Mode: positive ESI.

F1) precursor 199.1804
STRONG (> 20 %): 74.0969 [C4H12N+],100.0760 [C5H10NO+ (C6H13N lost)],199.1805 [C11H23N2O+ (precursor)]
WEAK (≤ 20 %): 55.0550,69.0705,72.0449 [C3H6NO+],83.0860 [C6H11+]
-> C11H23N2O+; most likely C11H22N2O as [M+H]+. No structure assigned. Class: Organic carbonic acids and derivatives. Observed at 5.5 min.
Ranked candidates for C11H22N2O [M+H]+: 3-cyclohexyl-1,1-diethylurea, CCN(CC)C(=O)NC1CCCCC1: 0.20; other: 0.80

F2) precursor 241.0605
STRONG (> 20 %): 223.0500 [C13H7N2O2+ (H2O lost)],241.0604 [C13H9N2O3+ (precursor)]
WEAK (≤ 20 %): 141.0697,153.0692,165.0695,166.0777,167.0603,167.0855,179.0602 [C12H7N2+ (CH2O3 lost)],179.0854,181.1010,195.0557 [C12H7N2O+ (CH2O2 lost)],195.1171,199.1119,223.0246
-> C13H9N2O3+; most likely C13H8N2O3 as [M+H]+. No structure assigned. Class: Diazanaphthalenes. Observed at 5.5 min.
Ranked candidates for C13H8N2O3 [M+H]+: 2-Hydroxyphenanzine-1-Carboxylic acid, O=C(O)c1c2[nH]c3ccccc3nc-2ccc1=O: 0.09; 6-hydroxyphenazine-1-carboxylic acid, O=C(O)c1cccc2nc3c(O)cccc3nc12: 0.09; 1,4-DPCA, O=C(O)c1c[nH]c2c(ccc3cccnc32)c1=O: 0.07; other: 0.75

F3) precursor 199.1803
STRONG (> 20 %): 74.0970 [C4H12N+],100.0760 [C5H10NO+ (C6H13N lost)],199.1802 [C11H23N2O+ (precursor)]
WEAK (≤ 20 %): 55.0548,69.0705 [C5H9+],72.0450 [C3H6NO+],83.0860 [C6H11+],105.0701,129.0696,143.0856,157.1008
-> C11H23N2O+; most likely C11H22N2O as [M+H]+. No structure assigned. Class: Organic carbonic acids and derivatives. Observed at 5.7 min.
Ranked candidates for C11H22N2O [M+H]+: 3-cyclohexyl-1,1-diethylurea, CCN(CC)C(=O)NC1CCCCC1: 0.20; other: 0.80

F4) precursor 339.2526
STRONG (> 20 %): 69.0704 [C5H9+],153.0909 [C9H13O2+],293.2469 [C19H33O2+ (CH2O2 lost)],321.2418 [C20H33O3+ (H2O lost)]
WEAK (≤ 20 %): 55.0185 [C3H3O+],57.0705 [C4H9+],67.0548 [C5H7+],79.0547 [C6H7+],81.0704 [C6H9+],83.0860 [C6H11+],85.1016 [C6H13+],107.0858 [C8H11+],111.0442 [C6H7O2+],153.1272 [C10H17O+],155.1064 [C9H15O2+],195.1377 [C12H19O2+],209.1533 [C13H21O2+],265.2522 [C18H33O+ (C2H2O3 lost)]
-> C20H35O4+; most likely C20H34O4 as [M+H]+. No structure assigned. Observed at 5.5 min.

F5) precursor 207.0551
STRONG (> 20 %): 179.0602 [C12H7N2+ (CO lost)],197.0707
WEAK (≤ 20 %): 207.0551 [C13H7N2O+ (precursor)]
-> C13H8N2O2, seen as [M+H-H2O]+; assigned to phenazine-1-carboxylic acid, O=C(O)c1cccc2nc3ccccc3nc12. Observed at 5.6 min.
Ranked candidates for C13H8N2O2 [M+H-H2O]+: phenazine-1-carboxylic acid, O=C(O)c1cccc2nc3ccccc3nc12: 0.96; other: 0.04

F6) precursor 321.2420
STRONG (> 20 %): 57.0705 [C4H9+],69.0704 [C5H9+],83.0861 [C6H11+],85.1016 [C6H13+],153.0909 [C9H13O2+],153.1273 [C10H17O+],195.1379 [C12H19O2+],209.1536 [C13H21O2+],293.2471 [C19H33O2+ (CO lost)],321.2418 [C20H33O3+ (precursor)]
WEAK (≤ 20 %): 55.0185 [C3H3O+],55.0549 [C4H7+],67.0548 [C5H7+],79.0547 [C6H7+],81.0703 [C6H9+],93.0703 [C7H9+],107.0857 [C8H11+],265.2527 [C18H33O+ (C2O2 lost)]
-> The ion is C20H33O3+. Observed at 5.7 min.

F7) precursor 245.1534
STRONG (> 20 %): 69.0704 [C5H9+],143.0854 [C11H11+]
WEAK (≤ 20 %): 70.0657,71.0497,73.0653 [C4H9O+],79.0546,97.0652 [C6H9O+],98.0601,117.0701,120.0808,131.0854 [C10H11+],145.1012 [C11H13+],167.0859,181.1005,183.1173,209.1323 [C16H17+ (2 H2O lost)],227.1429 [C16H19O+ (H2O lost)],245.1537 [C16H21O2+ (precursor)]
-> The ion is C16H21O2+. Observed at 5.5 min.

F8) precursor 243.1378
STRONG (> 20 %): 129.0700 [C10H9+],141.0697 [C11H9+],143.0853 [C11H11+],155.0854 [C12H11+ (C4H8O2 lost)],169.1009 [C13H13+ (C3H6O2 lost)],181.1009 [C14H13+ (C2H6O2 lost)],183.1167 [C14H15+ (C2H4O2 lost)],197.1320 [C15H17+ (CH2O2 lost)],207.1165 [C16H15+ (2 H2O lost)],225.1271 [C16H17O+ (H2O lost)]
WEAK (≤ 20 %): 55.0549 [C4H7+],69.0705 [C5H9+],165.0696 [C13H9+ (C3H10O2 lost)],168.0937,179.0854 [C14H11+ (C2H8O2 lost)],183.0799 [C13H11O+ (C3H8O lost)],197.0964 [C14H13O+ (C2H6O lost)],243.1377 [C16H19O2+ (precursor)]
-> The ion is C16H19O2+. Observed at 5.5 min.
Ranked candidates: 6-[2-[(E)-3-hydroxybut-1-enyl]phenyl]hex-5-enoic acid, CC(O)C=Cc1ccccc1C=CCCCC(=O)O as [M+H-H2O]+: 0.21; O=C1CCC2(O1)C1CCC2Cc2ccccc2C1 as [M+H]+: 0.04; O=C(O)CCC1(O)C2CCC1Cc1ccccc1C2 as [M+H-H2O]+: 0.03; other: 0.72

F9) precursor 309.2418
STRONG (> 20 %): 57.0705 [C4H9+],123.0441 [C7H7O2+],137.0596 [C8H9O2+],207.1377 [C13H19O2+],221.1533 [C14H21O2+ (C5H12O lost)],309.2419 [C19H33O3+ (precursor)]
WEAK (≤ 20 %): 55.0549 [C4H7+],83.0860,85.1016 [C6H13+],97.1016 [C7H13+],109.0285,109.0651,127.0390 [C6H7O3+],139.0389 [C7H7O3+],153.0545 [C8H9O3+],211.1328 [C12H19O3+ (C7H14 lost)],225.1482 [C13H21O3+ (C6H12 lost)],291.2314 [C19H31O2+ (H2O lost)]
-> C19H33O3+; most likely C19H32O3 as [M+H]+. No structure assigned. Observed at 5.7 min.

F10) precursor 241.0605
STRONG (> 20 %): 223.0499 [C13H7N2O2+ (H2O lost)],241.0603 [C13H9N2O3+ (precursor)]
WEAK (≤ 20 %): 166.0774,167.0599,179.0603 [C12H7N2+ (CH2O3 lost)],181.1010,195.0559 [C12H7N2O+ (CH2O2 lost)],195.1171
-> C13H9N2O3+; most likely C13H8N2O3 as [M+H]+. No structure assigned. Class: Diazanaphthalenes. Observed at 5.8 min.
Ranked candidates for C13H8N2O3 [M+H]+: 2-Hydroxyphenanzine-1-Carboxylic acid, O=C(O)c1c2[nH]c3ccccc3nc-2ccc1=O: 0.10; 6-hydroxyphenazine-1-carboxylic acid, O=C(O)c1cccc2nc3c(O)cccc3nc12: 0.10; 1,4-DPCA, O=C(O)c1c[nH]c2c(ccc3cccnc32)c1=O: 0.07; other: 0.73

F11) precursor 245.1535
STRONG (> 20 %): 69.0705 [C5H9+],143.0855 [C11H11+]
WEAK (≤ 20 %): 70.0657,71.0496,73.0652 [C4H9O+],79.0545,97.0653 [C6H9O+],98.0603,120.0808,129.0699,131.0856 [C10H11+],145.1011 [C11H13+],154.0737,181.1006 [C14H13+ (C2H8O2 lost)],183.1165,209.1324 [C16H17+ (2 H2O lost)],227.1430 [C16H19O+ (H2O lost)],245.1538 [C16H21O2+ (precursor)]
-> Precursor ion composition C16H21O2+; no structure assigned. Observed at 5.7 min.

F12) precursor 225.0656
STRONG (> 20 %): 207.0552 [C13H7N2O+ (H2O lost)],225.0656 [C13H9N2O2+ (precursor)]
WEAK (≤ 20 %): 179.0603 [C12H7N2+ (CH2O2 lost)],181.0759,197.0714
-> The ion is C13H9N2O2+. Class: Diazanaphthalenes. Observed at 5.7 min.

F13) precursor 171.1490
STRONG (> 20 %): 72.0449 [C3H6NO+ (C6H13N lost)],83.0860 [C6H11+ (C3H8N2O lost)],89.0714 [C3H9N2O+ (C6H10 lost)],171.1490 [C9H19N2O+ (precursor)]
WEAK (≤ 20 %): 55.0549 [C4H7+],69.0704 [C5H9+],100.1123
-> C9H19N2O+; most likely C9H18N2O as [M+H]+. No structure assigned. Observed at 5.6 min.
Ranked candidates for C9H18N2O [M+H]+: 3-Cyclohexyl-1,1-dimethylurea, CN(C)C(=O)NC1CCCCC1: 0.28; other: 0.72

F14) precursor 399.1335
STRONG (> 20 %): 249.0655 [C15H9N2O2+],363.1122 [C24H15N2O2+ (2 H2O lost)]
WEAK (≤ 20 %): 131.0488 [C9H7O+],235.0499,265.0611 [C15H9N2O3+],267.0762 [C15H11N2O3+],292.0990,303.3350,306.1156,307.1225 [C22H15N2+ (C2H4O4 lost)],319.1226 [C23H15N2+ (CH4O4 lost)],320.0933,324.0887,335.1183 [C23H15N2O+ (CH2O2 + H2O lost)],337.1331 [C23H17N2O+ (CH2O3 lost)],348.0885,381.1229 [C24H17N2O3+ (H2O lost)],399.1339 [C24H19N2O4+ (precursor)]
-> C24H19N2O4+; most likely C24H18N2O4 as [M+H]+. No structure assigned. Class: Diazanaphthalenes. Observed at 5.7 min.

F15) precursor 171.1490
STRONG (> 20 %): 72.0449 [C3H6NO+ (C6H13N lost)],83.0860 [C6H11+ (C3H8N2O lost)],89.0713 [C3H9N2O+ (C6H10 lost)],171.1490 [C9H19N2O+ (precursor)]
WEAK (≤ 20 %): 55.0549 [C4H7+],100.1123,143.0852
-> C9H19N2O+; most likely C9H18N2O as [M+H]+. No structure assigned. Observed at 5.7 min.
Ranked candidates for C9H18N2O [M+H]+: 3-Cyclohexyl-1,1-dimethylurea, CN(C)C(=O)NC1CCCCC1: 0.28; other: 0.72

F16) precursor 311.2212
STRONG (> 20 %): 125.0961 [C8H13O+],153.0910 [C9H13O2+],265.2158 [C17H29O2+ (CH2O2 lost)],293.2106 [C18H29O3+ (H2O lost)]
WEAK (≤ 20 %): 55.0184 [C3H3O+],55.0549 [C4H7+],57.0706 [C4H9+],69.0705 [C5H9+],83.0859 [C6H11+],85.1016 [C6H13+],111.0443 [C6H7O2+],181.1219 [C11H17O2+],195.1379 [C12H19O2+],218.9125,237.2209 [C16H29O+ (C2H2O3 lost)],261.0659,279.0767,293.0920
-> The ion is C18H31O4+. Observed at 5.4 min.

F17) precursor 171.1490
STRONG (> 20 %): 72.0449 [C3H6NO+ (C6H13N lost)],83.0860 [C6H11+ (C3H8N2O lost)],89.0713 [C3H9N2O+ (C6H10 lost)],171.1489 [C9H19N2O+ (precursor)]
WEAK (≤ 20 %): 55.0548 [C4H7+],69.0704,129.0699
-> C9H19N2O+; most likely C9H18N2O as [M+H]+. No structure assigned. Observed at 5.9 min.
Ranked candidates for C9H18N2O [M+H]+: 3-Cyclohexyl-1,1-dimethylurea, CN(C)C(=O)NC1CCCCC1: 0.28; other: 0.72

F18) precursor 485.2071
STRONG (> 20 %): 249.0656 [C15H9N2O2+],267.0761 [C15H11N2O3+],303.0760 [C18H11N2O3+],421.1906 [C28H25N2O2+ (CH2O2 + H2O lost)],423.2058,449.1854 [C29H25N2O3+ (2 H2O lost)],467.1963 [C29H27N2O4+ (H2O lost)]
WEAK (≤ 20 %): 105.0701 [C8H9+],117.0698 [C9H9+],131.0854 [C10H11+],133.1012 [C10H13+],145.1011 [C11H13+],159.1168 [C12H15+],251.0805,291.0760 [C17H11N2O3+],305.0909,317.0911,439.2033 [C28H27N2O3+ (CH2O2 lost)]
-> C29H29N2O5+; most likely C29H28N2O5 as [M+H]+. No structure assigned. Class: Diazanaphthalenes. Observed at 5.8 min.

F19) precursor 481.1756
STRONG (> 20 %): 249.0655 [C15H9N2O2+],267.0760 [C15H11N2O3+]
WEAK (≤ 20 %): 141.0697,155.0855 [C12H11+],167.0855 [C13H11+],193.0758,195.0788,225.0667,251.0812 [C15H11N2O2+],263.0810 [C16H11N2O2+],269.0919,275.0817 [C17H11N2O2+],363.1132,417.1591 [C28H21N2O2+ (CH2O2 + H2O lost)],427.1444 [C29H19N2O2+ (3 H2O lost)],435.1695 [C28H23N2O3+ (CH2O2 lost)],445.1545 [C29H21N2O3+ (2 H2O lost)],463.1656
-> C29H25N2O5+; most likely C29H24N2O5 as [M+H]+. No structure assigned. Class: Diazanaphthalenes. Observed at 5.5 min.

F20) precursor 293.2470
STRONG (> 20 %): 57.0705 [C4H9+],111.0443 [C6H7O2+],195.1379 [C12H19O2+ (C7H14 lost)],209.1535 [C13H21O2+ (C6H12 lost)],293.2472 [C19H33O2+ (precursor)]
WEAK (≤ 20 %): 53.0029,85.1017 [C6H13+],107.0494 [C7H7O+],123.0442 [C7H7O2+]
-> C19H33O2+; most likely C19H32O2 as [M+H]+. No structure assigned. Class: Phenols. Observed at 5.8 min.
Ranked candidates for C19H32O2 [M+H]+: 2-hexyl-5-heptylresorcinol, CCCCCCCc1cc(O)c(CCCCCC)c(O)c1: 0.30; CCCCCCCc1c(O)cc(CCCC(C)C)cc1O (in silico): 0.07; other: 0.63

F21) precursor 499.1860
STRONG (> 20 %): 155.0854 [C12H11+],183.1167 [C14H15+],207.1167 [C16H15+],225.1271 [C16H17O+],265.0604 [C15H9N2O3+]
WEAK (≤ 20 %): 129.0699 [C10H9+],141.0698 [C11H9+],143.0854 [C11H11+],169.1010 [C13H13+],179.0853 [C14H11+],181.1011 [C14H13+],197.0963 [C14H13O+],197.1317,239.0449 [C13H7N2O3+],257.0553 [C13H9N2O4+],283.0710 [C15H11N2O4+],463.1647 [C29H23N2O4+ (2 H2O lost)],481.1756 [C29H25N2O5+ (H2O lost)]
-> Tentative composition C29H27N2O6+. Observed at 5.5 min.

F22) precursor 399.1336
STRONG (> 20 %): 249.0655 [C15H9N2O2+],363.1122 [C24H15N2O2+ (2 H2O lost)],381.1225
WEAK (≤ 20 %): 119.0856 [C9H11+],131.0492 [C9H7O+],235.0495,265.0610 [C15H9N2O3+],267.0765 [C15H11N2O3+],292.0983,296.0937,307.1226 [C22H15N2+ (C2H4O4 lost)],319.1216,320.0922,324.0888,335.1162,337.1326,348.0874,399.1318 [C24H19N2O4+ (precursor)]
-> C24H19N2O4+; most likely C24H18N2O4 as [M+H]+. No structure assigned. Class: Diazanaphthalenes. Observed at 5.4 min.

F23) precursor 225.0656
STRONG (> 20 %): 207.0550 [C13H7N2O+ (H2O lost)],225.0655 [C13H9N2O2+ (precursor)]
WEAK (≤ 20 %): 169.1010,179.0601 [C12H7N2+ (CH2O2 lost)],197.0713 [C12H9N2O+ (CO lost)],207.1143
-> The ion is C13H9N2O2+. Class: Diazanaphthalenes. Observed at 5.6 min.

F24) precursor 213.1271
STRONG (> 20 %): 117.0700 [C9H9+ (C6H8O lost)],129.0698 [C10H9+ (C5H8O lost)],143.0854 [C11H11+ (C4H6O lost)],145.1010 [C11H13+ (C4H4O lost)],153.0697 [C12H9+ (C3H8O lost)],167.0853 [C13H11+ (C2H6O lost)],169.1010 [C13H13+ (C2H4O lost)],180.0931 [C14H12+•],195.1166 [C15H15+ (H2O lost)],213.1272 [C15H17O+ (precursor)]
WEAK (≤ 20 %): 57.0341 [C3H5O+],83.0495 [C5H7O+],91.0546 [C7H7+],141.0696 [C11H9+ (C4H8O lost)],157.0646 [C11H9O+ (C4H8 lost)],157.1010 [C12H13+ (C3H4O lost)],165.0697 [C13H9+ (C2H8O lost)],166.0776 [C13H10+•]
-> The ion is C15H17O+. Observed at 5.5 min.

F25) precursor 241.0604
STRONG (> 20 %): 223.0497 [C13H7N2O2+ (H2O lost)],241.0602 [C13H9N2O3+ (precursor)]
WEAK (≤ 20 %): 69.0704,83.0861,141.0700,153.0697,165.0694,166.0778,167.0601,179.0600 [C12H7N2+ (CH2O3 lost)],181.1009,195.0551,195.1167
-> C13H9N2O3+; most likely C13H8N2O3 as [M+H]+. No structure assigned. Class: Diazanaphthalenes. Observed at 5.7 min.
Ranked candidates for C13H8N2O3 [M+H]+: 2-Hydroxyphenanzine-1-Carboxylic acid, O=C(O)c1c2[nH]c3ccccc3nc-2ccc1=O: 0.09; 6-hydroxyphenazine-1-carboxylic acid, O=C(O)c1cccc2nc3c(O)cccc3nc12: 0.09; 1,4-DPCA, O=C(O)c1c[nH]c2c(ccc3cccnc32)c1=O: 0.07; other: 0.75

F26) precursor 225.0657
STRONG (> 20 %): 207.0551 [C13H7N2O+ (H2O lost)],225.0655 [C13H9N2O2+ (precursor)]
WEAK (≤ 20 %): 179.0601 [C12H7N2+ (CH2O2 lost)],181.0758,197.0709
-> The ion is C13H9N2O2+. Class: Diazanaphthalenes. Observed at 5.8 min.

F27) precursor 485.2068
STRONG (> 20 %): 249.0655 [C15H9N2O2+],267.0760 [C15H11N2O3+],303.0758 [C18H11N2O3+],421.1905 [C28H25N2O2+ (CH2O2 + H2O lost)],423.2057,449.1852 [C29H25N2O3+ (2 H2O lost)],467.1959 [C29H27N2O4+ (H2O lost)]
WEAK (≤ 20 %): 105.0701 [C8H9+],117.0700 [C9H9+],131.0855 [C10H11+],145.1011 [C11H13+],159.1167 [C12H15+],251.0804,263.0818 [C16H11N2O2+],291.0762 [C17H11N2O3+],305.0920 [C18H13N2O3+],317.0910,439.2009 [C28H27N2O3+ (CH2O2 lost)]
-> C29H29N2O5+; most likely C29H28N2O5 as [M+H]+. No structure assigned. Class: Diazanaphthalenes. Observed at 5.7 min.

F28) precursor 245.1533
STRONG (> 20 %): 69.0704 [C5H9+],143.0854 [C11H11+]
WEAK (≤ 20 %): 70.0656,73.0653 [C4H9O+],79.0548 [C6H7+],93.0703,95.0855,97.0652 [C6H9O+],120.0809,121.1010,131.0854 [C10H11+],133.1009,145.1009 [C11H13+],147.1165,161.1324,209.1320 [C16H17+ (2 H2O lost)],227.1423 [C16H19O+ (H2O lost)],245.1535 [C16H21O2+ (precursor)]
-> The ion is C16H21O2+. Observed at 5.8 min.

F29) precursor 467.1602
STRONG (> 20 %): 249.0654,251.0813,267.0760
WEAK (≤ 20 %): 171.0803,193.0762,199.0748,205.0752,218.8104,221.0693,223.0861,225.0658,233.0706,235.0866,253.0923,347.1169,413.1262,431.1381 [C18H17F2N8O3+ (2 H2O lost)],449.1461
-> C18H21F2N8O5+ fits the precursor and fragments; [M+H]+ of C18H20F2N8O5. Structure not assigned. Observed at 5.5 min.

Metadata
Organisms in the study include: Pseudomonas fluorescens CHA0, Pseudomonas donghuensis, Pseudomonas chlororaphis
MS platform: Q Exactive HF
Preparation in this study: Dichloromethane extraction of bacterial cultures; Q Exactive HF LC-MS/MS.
Run details: extract: dichloromethane
Data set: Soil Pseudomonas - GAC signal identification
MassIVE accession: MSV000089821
